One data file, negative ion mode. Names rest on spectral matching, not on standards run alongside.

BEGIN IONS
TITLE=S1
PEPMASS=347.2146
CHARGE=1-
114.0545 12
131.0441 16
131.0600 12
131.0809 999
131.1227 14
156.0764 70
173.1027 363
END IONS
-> The ion is C12H27N8O4-. Likely class: Carboxylic acids and derivatives. Estimated probability 1.00. It comes off at 12.6 min. Collision energy 40.

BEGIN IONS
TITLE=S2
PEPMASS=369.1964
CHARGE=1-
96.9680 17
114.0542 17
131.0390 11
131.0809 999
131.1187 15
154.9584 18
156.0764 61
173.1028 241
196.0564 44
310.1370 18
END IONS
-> The ion is C12H26N8NaO4-. Another ion of the same compound would help confirm this. Estimated probability 0.98. It comes off at 12.5 min. Collision energy 40.
Assigned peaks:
- 173.1028 = C4H14N4NaO2- loss of C8H12N4O2

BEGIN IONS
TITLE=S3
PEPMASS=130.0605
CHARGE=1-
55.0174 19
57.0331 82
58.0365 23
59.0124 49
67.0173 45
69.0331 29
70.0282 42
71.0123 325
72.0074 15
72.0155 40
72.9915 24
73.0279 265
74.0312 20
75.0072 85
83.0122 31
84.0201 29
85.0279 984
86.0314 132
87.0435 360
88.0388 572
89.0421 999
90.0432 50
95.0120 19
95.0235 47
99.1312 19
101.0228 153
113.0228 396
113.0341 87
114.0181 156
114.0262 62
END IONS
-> Unknown. It comes off at 7.3 min. Collision energy 35.

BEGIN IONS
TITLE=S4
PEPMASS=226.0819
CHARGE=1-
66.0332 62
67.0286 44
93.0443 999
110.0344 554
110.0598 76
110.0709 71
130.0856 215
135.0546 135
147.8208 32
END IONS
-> Level 2: Deoxycytidine | C9H13N3O4 | [M-H]- | C(O)C1OC(n2ccc(=N)nc2O)CC1O. It comes off at 4.3 min. Collision energy 35.

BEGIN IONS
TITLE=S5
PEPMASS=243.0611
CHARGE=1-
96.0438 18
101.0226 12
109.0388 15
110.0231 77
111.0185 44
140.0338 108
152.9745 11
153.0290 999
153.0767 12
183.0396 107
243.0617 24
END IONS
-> [M-H]-, C9H12N2O6, OCC1OC(c2cnc(O)nc2O)C(O)C1O, Pseudouridine [level 2]. It comes off at 5.5 min. Collision energy 35.

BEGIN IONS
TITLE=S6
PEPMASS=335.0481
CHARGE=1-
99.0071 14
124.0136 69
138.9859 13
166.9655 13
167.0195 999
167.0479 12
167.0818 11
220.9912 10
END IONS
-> The ion is C10H7N8O6-. Estimated probability 0.92. It comes off at 6.5 min. Collision energy 35.

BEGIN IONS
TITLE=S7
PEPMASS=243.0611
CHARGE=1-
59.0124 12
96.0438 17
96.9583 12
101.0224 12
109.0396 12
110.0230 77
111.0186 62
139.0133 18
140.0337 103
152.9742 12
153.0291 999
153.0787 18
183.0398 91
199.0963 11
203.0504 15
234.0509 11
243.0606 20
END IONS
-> C9H12N2O6, seen as [M-H]-. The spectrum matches Pseudouridine, OCC1OC(c2cnc(O)nc2O)C(O)C1O (MSI level 2). It comes off at 6.0 min. Collision energy 35.

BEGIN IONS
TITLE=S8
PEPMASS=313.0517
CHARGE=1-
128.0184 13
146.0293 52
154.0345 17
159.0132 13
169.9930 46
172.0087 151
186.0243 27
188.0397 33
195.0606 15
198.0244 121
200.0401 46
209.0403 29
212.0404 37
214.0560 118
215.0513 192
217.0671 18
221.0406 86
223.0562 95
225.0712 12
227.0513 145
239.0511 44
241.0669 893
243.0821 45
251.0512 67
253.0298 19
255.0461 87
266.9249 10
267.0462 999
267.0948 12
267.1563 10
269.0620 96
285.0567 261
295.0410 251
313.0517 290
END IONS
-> Precursor ion composition C8H13N2O11-; no structure assigned. It comes off at 8.6 min. Collision energy 35.
Assigned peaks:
- 313.0517 = C8H13N2O11- (precursor)
- 295.0410 = C8H11N2O10- loss of H2O
- 285.0567 = C7H13N2O10- loss of CO
- 269.0620 = C7H13N2O9- loss of CO2
- 267.0462 = C7H11N2O9- loss of CH2O2
- 255.0461 = C6H11N2O9- loss of C2H2O2
- 251.0512 = C7H11N2O8- loss of CH2O3
- 241.0669 = C6H13N2O8- loss of C2O3
- 239.0511 = C6H11N2O8- loss of C2H2O3
- 227.0513 = C5H11N2O8- loss of C3H2O3
- 223.0562 = C6H11N2O7- loss of C2H2O4
- 221.0406 = C6H9N2O7- loss of C2H4O4
- 215.0513 = C4H11N2O8- loss of C4H2O3
- 214.0560 = C5H12NO8- loss of C3HNO3
- 200.0401 = C4H10NO8- loss of C4H3NO3
- 198.0244 = C4H8NO8- loss of C4H5NO3
- 172.0087 = C2H6NO8- loss of C6H7NO3

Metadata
Source: Mus musculus
Mass spectrometer: Thermo Q Exactive Orbitrap
This injection: material: maternal serum; genotype: wild type dam; time: embryonic day 10; health: normal pregnancy (euglycemic); treatment: 13C-glucose infusion of dam for 3 hours; chromatography: HILIC; SeQuant ZIC-HILIC (150 x 2.1mm,5um)
Study: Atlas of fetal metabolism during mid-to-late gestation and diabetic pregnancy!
